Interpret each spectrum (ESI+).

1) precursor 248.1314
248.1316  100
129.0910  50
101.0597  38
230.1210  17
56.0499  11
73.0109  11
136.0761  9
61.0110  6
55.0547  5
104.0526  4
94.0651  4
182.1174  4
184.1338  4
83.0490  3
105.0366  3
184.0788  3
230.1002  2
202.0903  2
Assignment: Tentative composition C11H22NO3S+. Estimated probability 0.71. Observed at 1.1 min.
Peak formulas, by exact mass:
  55.0547 = C4H7+ loss of C7H15NO3S
  56.0499 = C3H6N+ loss of C8H16O3S
  61.0110 = C2H5S+ loss of C9H17NO3
  73.0109 = C3H5S+ loss of C8H17NO3
  83.0490 = C5H7O+ loss of C6H15NO2S
  94.0651 = C6H8N+ loss of C5H14O3S
  101.0597 = C5H9O2+ loss of C6H13NOS
  104.0526 = C4H10NS+ loss of C7H12O3
  105.0366 = C4H9OS+ loss of C7H13NO2
  129.0910 = C7H13O2+ loss of C4H9NOS
  136.0761 = C8H10NO+ loss of C3H12O2S
  182.1174 = C10H16NO2+ loss of CH6OS
  184.0788 = C9H14NOS+ loss of C2H8O2
  184.1338 = C10H18NO2+ loss of CH4OS
  202.0903 = C9H16NO2S+ loss of C2H6O
  230.1210 = C11H20NO2S+ loss of H2O
  248.1316 = precursor

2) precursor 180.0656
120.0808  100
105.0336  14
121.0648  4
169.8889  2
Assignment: Composition C9H10NO3+; not identified further. Estimated probability 0.99. Observed at 1.4 min.
Peak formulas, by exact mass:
  105.0336 = C7H5O+ loss of C2H5NO2
  121.0648 = C8H9O+ loss of CHNO2

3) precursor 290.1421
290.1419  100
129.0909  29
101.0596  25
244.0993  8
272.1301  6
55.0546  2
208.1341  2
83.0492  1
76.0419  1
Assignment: Tentative composition C13H24NO4S+. Estimated probability 0.62. Observed at 1.9 min.
Peak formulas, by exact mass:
  55.0546 = C4H7+
  83.0492 = C5H7O+
  101.0596 = C5H9O2+ loss of C8H15NO2S
  129.0909 = C7H13O2+ loss of C6H11NO2S
  208.1341 = C12H18NO2+ loss of CH6O2S
  244.0993 = C11H18NO3S+ loss of C2H6O
  290.1419 = precursor

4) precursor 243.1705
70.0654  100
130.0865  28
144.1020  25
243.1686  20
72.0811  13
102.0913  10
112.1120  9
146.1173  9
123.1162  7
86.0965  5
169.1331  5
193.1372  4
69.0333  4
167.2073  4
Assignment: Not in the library, but it fragments like H-Pro-Val-OH (CC(C)C(NC(=O)C1CCCN1)C(=O)O) offset by +28.0313 = +C2H4. (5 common, 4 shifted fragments) Likely C12H22N2O3, observed as [M+H]+. The scaffold is a hypothesis. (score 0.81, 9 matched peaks). Observed at 2.3 min.
Peak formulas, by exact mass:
  70.0654 = C4H8N+ loss of C8H15NO3
  72.0811 = C4H10N+ loss of C8H13NO3
  86.0965 = C5H12N+ loss of C7H11NO3
  102.0913 = C5H12NO+ loss of C7H11NO2
  112.1120 = C7H14N+ loss of C5H9NO3
  130.0865 = C6H12NO2+ loss of C6H11NO
  144.1020 = C7H14NO2+ loss of C5H9NO
  146.1173 = C7H16NO2+ loss of C5H7NO
  169.1331 = C9H17N2O+ loss of C3H6O2
  243.1686 = precursor

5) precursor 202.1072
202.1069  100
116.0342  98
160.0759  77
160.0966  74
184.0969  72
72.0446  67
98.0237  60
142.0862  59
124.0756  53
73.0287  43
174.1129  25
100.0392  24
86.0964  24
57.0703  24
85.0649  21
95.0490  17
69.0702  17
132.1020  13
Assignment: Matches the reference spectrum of pantothenic acid. Formula C9H17NO5, ion [M+H-H2O]+, structure CC(C)(CO)C(O)C(=O)NCCC(=O)O. No standard was run, so an isomer is possible. Compound class: Organooxygen compounds. Observed at 2.6 min.
Peak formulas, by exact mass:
  57.0703 = C4H9+ loss of C5H7NO4
  69.0702 = C5H9+ loss of C4H7NO4
  72.0446 = C3H6NO+ loss of C6H10O3
  73.0287 = C3H5O2+ loss of C6H11NO2
  85.0649 = C5H9O+ loss of C4H7NO3
  86.0964 = C5H12N+ loss of C4H4O4
  95.0490 = C6H7O+ loss of C3H9NO3
  98.0237 = C4H4NO2+ loss of C5H12O2
  100.0392 = C4H6NO2+ loss of C5H10O2
  116.0342 = C4H6NO3+ (*C(=O)NCCC(=O)O)
  124.0756 = C7H10NO+ loss of C2H6O3
  132.1020 = C6H14NO2+ loss of C3H2O2
  142.0862 = C7H12NO2+ loss of C2H4O2
  160.0966 = C7H14NO3+ loss of C2H2O
  174.1129 = C8H16NO3+ loss of CO
  184.0969 = C9H14NO3+ loss of H2O
  202.1069 = precursor

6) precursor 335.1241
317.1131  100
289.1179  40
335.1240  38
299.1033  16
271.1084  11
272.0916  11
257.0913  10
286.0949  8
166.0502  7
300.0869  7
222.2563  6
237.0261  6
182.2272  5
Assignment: C16H19N2O6+; most likely C16H18N2O6 as [M+H]+. No structure assigned. Estimated probability 0.83. Observed at 2.7 min.
Peak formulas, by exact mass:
  166.0502 = C8H8NO3+ loss of C8H11NO3
  257.0913 = C14H13N2O3+ loss of C2H6O3
  271.1084 = C15H15N2O3+ loss of CH2O2 + H2O
  272.0916 = C15H14NO4+ loss of CH5NO2
  289.1179 = C15H17N2O4+ loss of CH2O2
  299.1033 = C16H15N2O4+ loss of 2 H2O
  300.0869 = C16H14NO5+ loss of H2O + NH3
  317.1131 = C16H17N2O5+ loss of H2O
  335.1240 = precursor

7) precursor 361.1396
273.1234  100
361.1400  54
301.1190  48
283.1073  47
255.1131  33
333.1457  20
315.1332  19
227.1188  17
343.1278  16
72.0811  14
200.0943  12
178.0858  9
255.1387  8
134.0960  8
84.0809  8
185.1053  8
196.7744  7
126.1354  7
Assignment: C18H21N2O6+; most likely C18H20N2O6 as [M+H]+. No structure assigned. Estimated probability 0.94. Observed at 2.9 min.
Peak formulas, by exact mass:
  72.0811 = C4H10N+
  84.0809 = C5H10N+
  134.0960 = C9H12N+
  178.0858 = C10H12NO2+ loss of C8H9NO4
  200.0943 = C12H12N2O+•
  227.1188 = C14H15N2O+ loss of C4H6O5
  255.1131 = C15H15N2O2+ loss of C3H6O4
  255.1387 = C17H19O2+ loss of CH2N2O4
  273.1234 = C15H17N2O3+ loss of C3H4O3
  283.1073 = C16H15N2O3+ loss of C2H6O3
  301.1190 = C16H17N2O4+ loss of C2H4O2
  315.1332 = C17H19N2O4+ loss of CH2O2
  343.1278 = C18H19N2O5+ loss of H2O
  361.1400 = precursor
Ranked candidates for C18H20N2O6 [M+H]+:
  CC1=C(CCC(=O)O)C(=Cc2[nH]c(C=O)c(C)c2CCC(=O)O)NC1=O (in silico) 0.09
  Cc1c(-c2[nH]c(C=O)c(CCC(=O)O)c2C)[nH]c(C=O)c1CCC(=O)O (in silico) 0.03
  Cc1c(C=O)[nH]c(-c2[nH]c(C=O)c(C)c2CCC(=O)O)c1CCC(=O)O (in silico) 0.03
  none of these 0.85

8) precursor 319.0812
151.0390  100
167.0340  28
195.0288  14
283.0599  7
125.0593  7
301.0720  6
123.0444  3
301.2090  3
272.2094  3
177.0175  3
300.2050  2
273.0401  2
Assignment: C16H15O7+; most likely C16H14O7 as [M+H]+. No structure assigned. Estimated probability 0.98. Observed at 3.0 min.
Peak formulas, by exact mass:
  125.0593 = C7H9O2+ loss of C9H6O5
  151.0390 = C8H7O3+ loss of C8H8O4
  167.0340 = C8H7O4+ loss of C8H8O3
  195.0288 = C9H7O5+ loss of C7H8O2
  283.0599 = C16H11O5+ loss of 2 H2O
Ranked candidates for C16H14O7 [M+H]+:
  Octoketide 4b, Cc1cc(O)cc2c1C(=O)CC(O)(Cc1cc(=O)cc(O)o1)O2 0.10
  none of these 0.90

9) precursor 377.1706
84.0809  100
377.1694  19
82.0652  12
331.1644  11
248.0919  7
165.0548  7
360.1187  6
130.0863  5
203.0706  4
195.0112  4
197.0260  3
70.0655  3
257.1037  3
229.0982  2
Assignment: Tentative composition C19H25N2O6+. This ion alone may not settle the call. Estimated probability 0.61. Observed at 3.1 min.
Peak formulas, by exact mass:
  82.0652 = C5H8N+
  84.0809 = C5H10N+
  130.0863 = C6H12NO2+
  165.0548 = C9H9O3+
  203.0706 = C12H11O3+ loss of C7H14N2O3
  248.0919 = C13H14NO4+ loss of C6H11NO2
  331.1644 = C18H23N2O4+ loss of CH2O2
  377.1694 = precursor

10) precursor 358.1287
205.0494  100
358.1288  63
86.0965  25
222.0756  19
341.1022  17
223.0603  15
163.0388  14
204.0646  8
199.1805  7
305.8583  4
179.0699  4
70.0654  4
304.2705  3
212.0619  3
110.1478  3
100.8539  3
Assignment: Tentative composition C19H20NO6+. Estimated probability 0.71. Observed at 3.1 min.
Peak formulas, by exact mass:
  86.0965 = C5H12N+
  163.0388 = C9H7O3+ loss of C10H13NO3
  204.0646 = C11H10NO3+ loss of C8H10O3
  205.0494 = C11H9O4+ loss of C8H11NO2
  222.0756 = C11H12NO4+ loss of C8H8O2
  223.0603 = C11H11O5+ loss of C8H9NO
  341.1022 = C19H17O6+ loss of NH3
  358.1288 = precursor

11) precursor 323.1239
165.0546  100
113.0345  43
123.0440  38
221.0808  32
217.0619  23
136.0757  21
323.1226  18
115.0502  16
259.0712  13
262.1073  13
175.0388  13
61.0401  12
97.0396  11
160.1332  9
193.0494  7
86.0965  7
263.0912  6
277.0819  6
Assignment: Tentative composition C15H19N2O6+. Estimated probability 0.61. Observed at 3.3 min.
Peak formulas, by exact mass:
  86.0965 = C5H12N+
  97.0396 = C4H5N2O+
  113.0345 = C4H5N2O2+
  115.0502 = C4H7N2O2+
  123.0440 = C7H7O2+
  136.0757 = C8H10NO+ loss of C7H9NO5
  165.0546 = C9H9O3+ loss of C6H10N2O3
  175.0388 = C10H7O3+ loss of C5H12N2O3
  193.0494 = C10H9O4+ loss of C5H10N2O2
  221.0808 = C12H13O4+ loss of C3H6N2O2
  259.0712 = C13H11N2O4+ loss of C2H8O2
  262.1073 = C14H16NO4+ loss of CH3NO2
  263.0912 = C14H15O5+ loss of CH4N2O
  277.0819 = C13H13N2O5+ loss of C2H6O
  323.1226 = precursor

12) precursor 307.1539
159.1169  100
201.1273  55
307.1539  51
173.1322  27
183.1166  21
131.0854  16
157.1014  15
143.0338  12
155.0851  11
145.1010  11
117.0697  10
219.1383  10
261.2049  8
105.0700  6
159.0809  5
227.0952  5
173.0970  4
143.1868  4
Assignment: Composition C17H23O5+; not identified further. Estimated probability 0.99. Observed at 3.4 min.
Peak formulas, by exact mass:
  105.0700 = C8H9+
  117.0697 = C9H9+ loss of C8H14O5
  131.0854 = C10H11+ loss of C7H12O5
  143.0338 = C6H7O4+ loss of C11H16O
  145.1010 = C11H13+ loss of C6H10O5
  155.0851 = C12H11+ loss of C5H12O5
  157.1014 = C12H13+ loss of C5H10O5
  159.0809 = C11H11O+ loss of C6H12O4
  159.1169 = C12H15+ loss of C5H8O5
  173.0970 = C12H13O+ loss of C5H10O4
  173.1322 = C13H17+ loss of C4H6O5
  183.1166 = C14H15+ loss of C3H8O5
  201.1273 = C14H17O+ loss of C3H6O4
  219.1383 = C14H19O2+ loss of C3H4O3
  307.1539 = precursor

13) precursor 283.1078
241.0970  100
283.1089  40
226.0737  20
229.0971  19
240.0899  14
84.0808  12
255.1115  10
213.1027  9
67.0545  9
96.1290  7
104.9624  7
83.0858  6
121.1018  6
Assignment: Tentative composition C16H15N2O3+. This ion alone may not settle the call. Estimated probability 0.64. Observed at 3.6 min.
Peak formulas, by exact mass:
  67.0545 = C5H7+
  213.1027 = C13H13N2O+ loss of C3H2O2
  226.0737 = C13H10N2O2+•
  229.0971 = C13H13N2O2+ loss of C3H2O
  240.0899 = C14H12N2O2+•
  241.0970 = C14H13N2O2+ loss of C2H2O
  283.1089 = precursor

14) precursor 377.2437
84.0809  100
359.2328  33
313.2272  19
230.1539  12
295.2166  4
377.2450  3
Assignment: Tentative composition C21H33N2O4+. Estimated probability 0.76. Observed at 3.7 min.
Peak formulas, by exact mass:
  84.0809 = C5H10N+
  230.1539 = C15H20NO+ loss of C6H13NO3
  313.2272 = C20H29N2O+ loss of CH2O2 + H2O
  359.2328 = C21H31N2O3+ loss of H2O
  377.2450 = precursor

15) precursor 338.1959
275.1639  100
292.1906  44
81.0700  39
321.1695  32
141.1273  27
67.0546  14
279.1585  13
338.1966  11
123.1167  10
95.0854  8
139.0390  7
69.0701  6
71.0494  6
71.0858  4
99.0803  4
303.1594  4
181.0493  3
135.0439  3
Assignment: Composition C18H28NO5+; not identified further. Estimated probability 0.99. Observed at 3.8 min.
Peak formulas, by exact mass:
  67.0546 = C5H7+
  69.0701 = C5H9+
  71.0494 = C4H7O+
  71.0858 = C5H11+
  81.0700 = C6H9+
  95.0854 = C7H11+
  123.1167 = C9H15+
  139.0390 = C7H7O3+ loss of C11H21NO2
  141.1273 = C9H17O+ loss of C9H11NO4
  275.1639 = C17H23O3+ loss of CH5NO2
  279.1585 = C16H23O4+ loss of C2H5NO
  292.1906 = C17H26NO3+ loss of CH2O2
  321.1695 = C18H25O5+ loss of NH3
  338.1966 = precursor

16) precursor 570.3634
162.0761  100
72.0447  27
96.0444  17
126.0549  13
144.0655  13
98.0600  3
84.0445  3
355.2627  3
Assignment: Composition C30H52NO9+; not identified further. Likely class: Steroids and steroid derivatives. Estimated probability 0.96. Observed at 3.9 min.
Peak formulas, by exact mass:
  72.0447 = C3H6NO+
  96.0444 = C5H6NO+
  126.0549 = C6H8NO2+
  144.0655 = C6H10NO3+
  162.0761 = C6H12NO4+

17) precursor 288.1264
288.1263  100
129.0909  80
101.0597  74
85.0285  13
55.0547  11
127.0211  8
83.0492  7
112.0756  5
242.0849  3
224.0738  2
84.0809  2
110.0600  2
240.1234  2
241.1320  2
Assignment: Best formula C13H21NO4S as [M+H]+; not identified further. Observed at 3.9 min.
Peak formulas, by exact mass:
  55.0547 = C4H7+
  83.0492 = C5H7O+
  85.0285 = C4H5O2+
  101.0597 = C5H9O2+ loss of C8H13NO2S
  112.0756 = C6H10NO+ loss of C7H12O3S
  127.0211 = C6H7OS+ loss of C7H15NO3
  129.0909 = C7H13O2+ loss of C6H9NO2S
  288.1263 = precursor

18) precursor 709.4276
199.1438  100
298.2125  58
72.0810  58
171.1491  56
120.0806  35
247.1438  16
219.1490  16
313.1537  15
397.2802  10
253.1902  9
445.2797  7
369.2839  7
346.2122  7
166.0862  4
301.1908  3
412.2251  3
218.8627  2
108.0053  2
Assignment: C38H57N6O7+; most likely C38H56N6O7 as [M+H]+. No structure assigned. Estimated probability 1.00. Observed at 4.1 min.
Peak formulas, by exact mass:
  72.0810 = C4H10N+
  120.0806 = C8H10N+
  171.1491 = C9H19N2O+
  199.1438 = C10H19N2O2+
  219.1490 = C13H19N2O+
  247.1438 = C14H19N2O2+
  253.1902 = C14H25N2O2+
  298.2125 = C15H28N3O3+
  313.1537 = C18H21N2O3+
  346.2122 = C19H28N3O3+
  397.2802 = C20H37N4O4+
  445.2797 = C24H37N4O4+
Ranked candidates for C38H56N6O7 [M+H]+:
  CC(C)C(N)C(=O)NC(C(=O)NC(C(=O)NC(C(=O)NC(Cc1ccccc1)C(=O)NC(Cc1ccccc1)C(=O)O)C(C)C)C(C)C)C(C)C (in silico) 0.22
  none of these 0.78

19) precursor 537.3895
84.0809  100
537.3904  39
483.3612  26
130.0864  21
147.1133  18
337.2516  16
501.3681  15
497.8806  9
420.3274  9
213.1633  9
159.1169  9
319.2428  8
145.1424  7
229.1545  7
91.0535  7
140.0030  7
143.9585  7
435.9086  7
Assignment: [M+H]+ of C30H52N2O6: Lys-CA, CC(CCC(=O)NC(CCCCN)C(=O)O)C1CCC2C3C(O)CC4CC(O)CCC4(C)C3CC(O)C12C, or an isomer much like it. Estimated probability 0.90. Observed at 4.1 min.
Peak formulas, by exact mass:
  84.0809 = C5H10N+
  91.0535 = C7H7+
  130.0864 = C6H12NO2+
  147.1133 = C6H15N2O2+
  159.1169 = C12H15+
  213.1633 = C16H21+
  229.1545 = C11H21N2O3+
  420.3274 = C29H42NO+ loss of CH11NO5
  501.3681 = C30H49N2O4+ loss of 2 H2O
  537.3904 = precursor
Ranked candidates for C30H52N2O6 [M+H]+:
  Lys-CA, CC(CCC(=O)NC(CCCCN)C(=O)O)C1CCC2C3C(O)CC4CC(O)CCC4(C)C3CC(O)C12C 0.29
  none of these 0.71

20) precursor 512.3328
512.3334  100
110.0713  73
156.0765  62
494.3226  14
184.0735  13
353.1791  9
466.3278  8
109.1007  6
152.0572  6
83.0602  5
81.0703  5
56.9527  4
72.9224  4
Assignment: C26H46N3O7+; most likely C26H45N3O7 as [M+H]+. No structure assigned. Estimated probability 0.91. Observed at 4.3 min.
Peak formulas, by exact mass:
  81.0703 = C6H9+
  83.0602 = C4H7N2+
  109.1007 = C8H13+
  110.0713 = C5H8N3+
  156.0765 = C6H10N3O2+
  184.0735 = C9H12O4+•
  466.3278 = C25H44N3O5+ loss of CH2O2
  494.3226 = C26H44N3O6+ loss of H2O
  512.3334 = precursor

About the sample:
Source given for the study: environmental samples
Acquired on: Q Exactive
Study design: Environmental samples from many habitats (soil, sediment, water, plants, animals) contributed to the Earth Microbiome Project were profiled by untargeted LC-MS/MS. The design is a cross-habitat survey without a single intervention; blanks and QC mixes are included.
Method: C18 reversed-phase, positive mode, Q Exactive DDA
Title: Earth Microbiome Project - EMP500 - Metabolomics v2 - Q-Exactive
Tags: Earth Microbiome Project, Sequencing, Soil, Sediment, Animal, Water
